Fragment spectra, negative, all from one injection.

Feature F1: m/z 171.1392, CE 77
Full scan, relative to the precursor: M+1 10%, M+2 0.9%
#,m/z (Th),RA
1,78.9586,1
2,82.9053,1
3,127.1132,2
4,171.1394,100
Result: Ion C10H19O2-, likely [M-H]- of C10H20O2; structure open. (p = 0.90). RT 0.9 min.
Assigned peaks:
127.1132 = C8H15O-
171.1394 = C10H19O2- precursor

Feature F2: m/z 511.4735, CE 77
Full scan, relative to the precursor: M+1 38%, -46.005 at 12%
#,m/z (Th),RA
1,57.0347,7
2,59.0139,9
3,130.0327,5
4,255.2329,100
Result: The ion is C32H63O4-. (p = 0.99). RT 0.8 min.
Assigned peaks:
57.0347 = C3H5O-
59.0139 = C2H3O2-
255.2329 = C16H31O2-

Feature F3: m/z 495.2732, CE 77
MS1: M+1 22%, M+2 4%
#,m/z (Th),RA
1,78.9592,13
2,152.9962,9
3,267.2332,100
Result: [M-H]- of LPG 17:1, C23H45O9P (rule-based lipid annotation). RT 0.9 min.
Assigned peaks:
78.9592 = O3P-
152.9962 = C3H6O5P-
267.2332 = C17H31O2-

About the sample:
Organism or sample type: Escherichia coli
MS platform: Thermo Orbitrap Exploris 240
Preparation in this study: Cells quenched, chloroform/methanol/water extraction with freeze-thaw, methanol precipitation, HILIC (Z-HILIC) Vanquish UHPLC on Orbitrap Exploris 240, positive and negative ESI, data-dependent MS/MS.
Material: bacterial cell pellet
Dose: 4x MIC
Time: 4 h
Strain: clinical isolate
Title: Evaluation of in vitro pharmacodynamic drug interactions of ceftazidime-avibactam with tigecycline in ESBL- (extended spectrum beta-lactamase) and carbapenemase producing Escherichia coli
